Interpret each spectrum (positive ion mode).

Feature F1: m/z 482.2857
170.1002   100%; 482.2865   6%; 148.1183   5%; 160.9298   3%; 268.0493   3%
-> Unknown. Observed at 83 s. Collision energy 35.

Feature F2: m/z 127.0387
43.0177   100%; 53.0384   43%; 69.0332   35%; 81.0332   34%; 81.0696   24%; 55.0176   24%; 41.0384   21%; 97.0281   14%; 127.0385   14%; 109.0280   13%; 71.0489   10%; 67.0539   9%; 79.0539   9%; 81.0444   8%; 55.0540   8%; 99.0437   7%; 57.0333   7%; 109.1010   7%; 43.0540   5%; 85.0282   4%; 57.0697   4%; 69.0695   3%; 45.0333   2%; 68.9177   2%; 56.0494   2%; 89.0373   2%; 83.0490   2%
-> The ion is C6H7O3+. Observed at 67 s. Collision energy 35.
Assigned peaks: 41.0384: C3H5+; 43.0177: C2H3O+; 43.0540: C3H7+; 53.0384: C4H5+; 55.0176: C3H3O+; 55.0540: C4H7+; 57.0333: C3H5O+; 69.0332: C4H5O+; 71.0489: C4H7O+; 81.0332: C5H5O+; 85.0282: C4H5O2+; 97.0281: C5H5O2+; 99.0437: C5H7O2+; 109.0280: C6H5O2+; 127.0385: precursor

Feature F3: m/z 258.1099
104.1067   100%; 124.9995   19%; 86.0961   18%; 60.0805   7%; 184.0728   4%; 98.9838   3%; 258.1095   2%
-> The ion is C8H21NO6P+. Class: Glycerophospholipids. Observed at 64 s. Collision energy 35.
Assigned peaks: 60.0805: C3H10N+; 86.0961: C5H12N+; 104.1067: C5H14NO+; 124.9995: C2H6O4P+; 258.1095: precursor

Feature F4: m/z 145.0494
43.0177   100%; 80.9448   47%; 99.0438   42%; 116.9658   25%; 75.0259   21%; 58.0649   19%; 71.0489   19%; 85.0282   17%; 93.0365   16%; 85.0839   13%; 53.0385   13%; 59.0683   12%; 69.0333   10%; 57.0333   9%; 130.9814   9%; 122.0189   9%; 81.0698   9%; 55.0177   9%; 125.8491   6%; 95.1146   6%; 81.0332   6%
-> The ion is C6H9O4+. Observed at 75 s. Collision energy 35.
Assigned peaks: 43.0177: C2H3O+; 53.0385: C4H5+; 55.0177: C3H3O+; 57.0333: C3H5O+; 69.0333: C4H5O+; 71.0489: C4H7O+; 81.0332: C5H5O+; 85.0282: C4H5O2+; 99.0438: C5H7O2+

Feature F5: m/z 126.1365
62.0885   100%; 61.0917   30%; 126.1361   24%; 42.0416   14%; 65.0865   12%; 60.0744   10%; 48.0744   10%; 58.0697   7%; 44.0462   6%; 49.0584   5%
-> No annotation. Observed at 84 s. Collision energy 35.

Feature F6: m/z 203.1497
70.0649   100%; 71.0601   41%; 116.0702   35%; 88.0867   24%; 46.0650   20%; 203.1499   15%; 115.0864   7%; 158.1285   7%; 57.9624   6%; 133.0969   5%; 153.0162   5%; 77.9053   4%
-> Likely formula C8H18N4O2 ([M+H]+, ion C8H19N4O2+). Class: Carboxylic acids and derivatives. Observed at 66 s. Collision energy 35.
Assigned peaks: 46.0650: C2H8N+; 70.0649: C4H8N+; 71.0601: C3H7N2+; 88.0867: C3H10N3+; 115.0864: C5H11N2O+; 116.0702: C5H10NO2+; 133.0969: C5H13N2O2+; 158.1285: C7H16N3O+; 203.1499: precursor

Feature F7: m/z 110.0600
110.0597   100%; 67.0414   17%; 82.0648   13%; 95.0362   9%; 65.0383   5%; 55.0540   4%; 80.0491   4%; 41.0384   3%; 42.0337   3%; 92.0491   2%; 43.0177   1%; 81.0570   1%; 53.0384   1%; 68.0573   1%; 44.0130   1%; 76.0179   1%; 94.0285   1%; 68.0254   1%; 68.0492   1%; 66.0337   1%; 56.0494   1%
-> The ion is C6H8NO+. Class: Pyridines and derivatives. Observed at 72 s. Collision energy 35.
Assigned peaks: 41.0384: C3H5+; 42.0337: C2H4N+; 43.0177: C2H3O+; 53.0384: C4H5+; 55.0540: C4H7+; 65.0383: C5H5+; 80.0491: C5H6N+; 82.0648: C5H8N+; 92.0491: C6H6N+; 95.0362: C5H5NO+•; 110.0597: precursor

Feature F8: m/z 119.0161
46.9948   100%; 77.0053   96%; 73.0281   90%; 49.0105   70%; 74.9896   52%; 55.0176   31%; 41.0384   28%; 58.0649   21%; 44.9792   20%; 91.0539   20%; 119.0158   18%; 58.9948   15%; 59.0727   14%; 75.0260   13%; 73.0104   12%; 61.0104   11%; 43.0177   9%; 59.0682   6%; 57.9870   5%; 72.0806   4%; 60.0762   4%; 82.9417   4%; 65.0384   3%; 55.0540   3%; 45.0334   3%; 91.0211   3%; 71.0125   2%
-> Precursor ion composition C4H7O2S+; no structure assigned. Observed at 74 s. Collision energy 35.
Assigned peaks: 41.0384: C3H5+; 43.0177: C2H3O+; 44.9792: CHS+; 46.9948: CH3S+; 49.0105: CH5S+; 55.0176: C3H3O+; 58.9948: C2H3S+; 61.0104: C2H5S+; 73.0104: C3H5S+; 73.0281: C3H5O2+; 74.9896: C2H3OS+; 75.0260: C3H7S+; 77.0053: C2H5OS+; 119.0158: precursor

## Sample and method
Source: Homo sapiens
MS platform: Thermo Orbitrap Fusion Lumos Tribrid
Time: day 28 after CAR T infusion
Clinical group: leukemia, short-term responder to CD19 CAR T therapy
Treatment: CD19 CAR T cell therapy
Method: reversed-phase positive
Material: bone marrow serum
Sample: sample source: Bone marrow serum
Data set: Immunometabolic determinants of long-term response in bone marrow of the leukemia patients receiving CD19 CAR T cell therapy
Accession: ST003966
